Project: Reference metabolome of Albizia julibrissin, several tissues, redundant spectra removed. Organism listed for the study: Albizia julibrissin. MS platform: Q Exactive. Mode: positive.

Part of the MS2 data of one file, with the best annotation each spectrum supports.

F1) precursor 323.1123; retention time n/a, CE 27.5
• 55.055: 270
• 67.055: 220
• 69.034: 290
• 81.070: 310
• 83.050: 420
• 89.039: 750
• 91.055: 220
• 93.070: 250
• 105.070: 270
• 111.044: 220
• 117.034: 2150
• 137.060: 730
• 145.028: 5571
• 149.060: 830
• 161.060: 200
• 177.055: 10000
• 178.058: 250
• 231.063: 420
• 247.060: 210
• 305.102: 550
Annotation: The ion is C16H19O7+. Likely class: Cinnamic acids and derivatives. (p = 1.00).
Peak assignments: 305.102 C16H17O6+ | 177.055 C10H9O3+ | 149.060 C9H9O2+ | 145.028 C9H5O2+ | 137.060 C8H9O2+ | 117.034 C8H5O+ | 89.039 C7H5+ | 83.050 C5H7O+

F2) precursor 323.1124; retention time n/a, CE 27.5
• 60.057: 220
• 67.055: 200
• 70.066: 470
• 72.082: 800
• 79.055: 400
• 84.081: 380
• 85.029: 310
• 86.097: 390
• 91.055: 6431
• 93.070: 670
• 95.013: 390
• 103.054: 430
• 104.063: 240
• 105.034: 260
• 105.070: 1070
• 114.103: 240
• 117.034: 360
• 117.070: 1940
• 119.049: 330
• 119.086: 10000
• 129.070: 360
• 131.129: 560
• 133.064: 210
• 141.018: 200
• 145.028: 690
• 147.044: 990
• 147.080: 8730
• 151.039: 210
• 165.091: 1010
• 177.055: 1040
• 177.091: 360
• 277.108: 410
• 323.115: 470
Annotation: The ion is C16H19O7+. (p = 0.97).
Peak assignments: 323.115 C16H19O7+ precursor | 277.108 C15H17O5+ | 177.055 C10H9O3+ | 165.091 C10H13O2+ | 147.080 C10H11O+ | 147.044 C9H7O2+ | 145.028 C9H5O2+ | 119.086 C9H11+ | 117.070 C9H9+ | 105.070 C8H9+ | 103.054 C8H7+ | 93.070 C7H9+ | 91.055 C7H7+ | 79.055 C6H7+

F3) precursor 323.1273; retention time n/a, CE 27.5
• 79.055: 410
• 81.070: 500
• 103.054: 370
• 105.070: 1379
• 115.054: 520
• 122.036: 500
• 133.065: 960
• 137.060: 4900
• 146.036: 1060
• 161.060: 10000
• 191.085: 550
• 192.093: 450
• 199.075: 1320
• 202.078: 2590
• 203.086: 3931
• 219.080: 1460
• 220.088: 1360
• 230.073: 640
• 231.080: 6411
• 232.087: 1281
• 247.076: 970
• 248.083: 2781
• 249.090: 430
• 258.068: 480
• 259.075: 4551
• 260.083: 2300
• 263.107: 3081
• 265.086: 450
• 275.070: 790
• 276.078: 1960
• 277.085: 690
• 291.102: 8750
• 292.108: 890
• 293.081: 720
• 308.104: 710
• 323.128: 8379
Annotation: The ion is C20H19O4+. (p = 1.00).
Peak assignments: 323.128 C20H19O4+ precursor | 293.081 C18H13O4+ | 291.102 C19H15O3+ | 276.078 C18H12O3+• | 275.070 C18H11O3+ | 265.086 C17H13O3+ | 263.107 C18H15O2+ | 260.083 C18H12O2+• | 259.075 C18H11O2+ | 248.083 C17H12O2+• | 247.076 C17H11O2+ | 231.080 C17H11O+ | 220.088 C16H12O+• | 219.080 C16H11O+ | 203.086 C16H11+ | 202.078 C16H10+• | 199.075 C13H11O2+ | 191.085 C15H11+ | 161.060 C10H9O2+ | 146.036 C9H6O2+• | 137.060 C8H9O2+ | 133.065 C9H9O+ | 115.054 C9H7+ | 105.070 C8H9+ | 81.070 C6H9+ | 79.055 C6H7+

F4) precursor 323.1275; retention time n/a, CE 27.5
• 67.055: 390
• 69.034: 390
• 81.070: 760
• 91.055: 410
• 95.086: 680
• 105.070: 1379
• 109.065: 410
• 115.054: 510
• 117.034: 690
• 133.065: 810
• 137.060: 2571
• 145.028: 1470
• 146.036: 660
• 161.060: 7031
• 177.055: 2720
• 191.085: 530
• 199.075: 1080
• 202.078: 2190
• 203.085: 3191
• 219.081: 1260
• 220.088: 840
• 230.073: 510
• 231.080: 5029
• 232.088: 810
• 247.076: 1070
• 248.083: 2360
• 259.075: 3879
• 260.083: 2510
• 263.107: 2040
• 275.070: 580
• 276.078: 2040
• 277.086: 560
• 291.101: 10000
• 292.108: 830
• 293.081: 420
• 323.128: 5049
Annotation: The ion is C20H19O4+. (p = 1.00).
Peak assignments: 323.128 C20H19O4+ precursor | 293.081 C18H13O4+ | 291.101 C19H15O3+ | 277.086 C18H13O3+ | 276.078 C18H12O3+• | 275.070 C18H11O3+ | 263.107 C18H15O2+ | 260.083 C18H12O2+• | 259.075 C18H11O2+ | 248.083 C17H12O2+• | 247.076 C17H11O2+ | 231.080 C17H11O+ | 219.081 C16H11O+ | 203.085 C16H11+ | 202.078 C16H10+• | 199.075 C13H11O2+ | 191.085 C15H11+ | 177.055 C10H9O3+ | 161.060 C10H9O2+ | 145.028 C9H5O2+ | 137.060 C8H9O2+ | 133.065 C9H9O+ | 117.034 C8H5O+ | 115.054 C9H7+ | 109.065 C7H9O+ | 105.070 C8H9+ | 95.086 C7H11+ | 91.055 C7H7+ | 81.070 C6H9+

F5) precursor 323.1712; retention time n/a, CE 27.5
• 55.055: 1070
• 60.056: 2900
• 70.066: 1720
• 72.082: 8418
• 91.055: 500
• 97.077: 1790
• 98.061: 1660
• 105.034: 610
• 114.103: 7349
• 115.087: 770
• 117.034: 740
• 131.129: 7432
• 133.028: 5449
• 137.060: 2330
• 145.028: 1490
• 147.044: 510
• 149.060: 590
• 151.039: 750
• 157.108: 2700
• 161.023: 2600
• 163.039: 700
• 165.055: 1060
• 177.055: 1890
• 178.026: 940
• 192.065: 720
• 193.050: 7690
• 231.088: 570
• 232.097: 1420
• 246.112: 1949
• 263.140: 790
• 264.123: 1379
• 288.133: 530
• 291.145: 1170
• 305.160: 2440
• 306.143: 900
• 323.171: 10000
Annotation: Ion C15H23N4O4+, likely [M+H]+ of C15H22N4O4; structure open. (p = 0.91).
Peak assignments: 323.171 C15H23N4O4+ precursor | 305.160 C15H21N4O3+ | 291.145 C14H19N4O3+ | 264.123 C14H18NO4+ | 263.140 C14H19N2O3+ | 246.112 C14H16NO3+ | 232.097 C13H14NO3+ | 193.050 C10H9O4+ | 192.065 C10H10NO3+ | 178.026 C9H6O4+• | 177.055 C10H9O3+ | 165.055 C9H9O3+ | 163.039 C9H7O3+ | 161.023 C9H5O3+ | 157.108 C6H13N4O+ | 151.039 C8H7O3+ | 149.060 C9H9O2+ | 147.044 C9H7O2+ | 145.028 C9H5O2+ | 137.060 C8H9O2+ | 133.028 C8H5O2+ | 131.129 C5H15N4+ | 117.034 C8H5O+ | 115.087 C5H11N2O+ | 114.103 C5H12N3+ | 105.034 C7H5O+ | 98.061 C5H8NO+ | 97.077 C5H9N2+ | 91.055 C7H7+ | 72.082 C4H10N+ | 70.066 C4H8N+ | 55.055 C4H7+

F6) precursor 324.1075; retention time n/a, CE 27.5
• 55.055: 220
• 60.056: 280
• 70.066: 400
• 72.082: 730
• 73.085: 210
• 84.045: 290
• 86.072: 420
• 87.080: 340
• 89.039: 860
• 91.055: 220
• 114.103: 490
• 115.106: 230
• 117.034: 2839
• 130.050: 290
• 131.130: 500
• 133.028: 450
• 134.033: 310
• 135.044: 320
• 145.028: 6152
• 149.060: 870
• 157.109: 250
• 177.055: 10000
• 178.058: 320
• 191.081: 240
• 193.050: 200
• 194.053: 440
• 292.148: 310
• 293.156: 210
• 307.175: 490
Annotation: The ion is C15H18NO7+. (p = 1.00).
Peak assignments: 177.055 C10H9O3+ | 149.060 C9H9O2+ | 145.028 C9H5O2+ | 133.028 C8H5O2+ | 117.034 C8H5O+ | 89.039 C7H5+ | 72.082 C4H10N+ | 70.066 C4H8N+

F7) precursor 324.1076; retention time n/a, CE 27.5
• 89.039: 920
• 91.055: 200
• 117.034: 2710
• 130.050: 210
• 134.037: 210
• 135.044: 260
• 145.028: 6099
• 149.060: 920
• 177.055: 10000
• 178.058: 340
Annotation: The ion is C15H18NO7+. (p = 1.00).
Peak assignments: 177.055 C10H9O3+ | 149.060 C9H9O2+ | 145.028 C9H5O2+ | 117.034 C8H5O+ | 89.039 C7H5+

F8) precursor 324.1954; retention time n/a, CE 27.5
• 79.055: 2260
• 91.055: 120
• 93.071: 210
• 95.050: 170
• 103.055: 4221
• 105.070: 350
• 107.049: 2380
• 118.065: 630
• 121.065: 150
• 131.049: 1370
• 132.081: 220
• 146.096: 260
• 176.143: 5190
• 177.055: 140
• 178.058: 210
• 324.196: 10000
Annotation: The ion is C21H26NO2+. (p = 0.99).
Peak assignments: 324.196 C21H26NO2+ precursor | 176.143 C12H18N+ | 146.096 C10H12N+ | 132.081 C9H10N+ | 131.049 C9H7O+ | 118.065 C8H8N+ | 107.049 C7H7O+ | 105.070 C8H9+ | 103.055 C8H7+ | 93.071 C7H9+ | 79.055 C6H7+
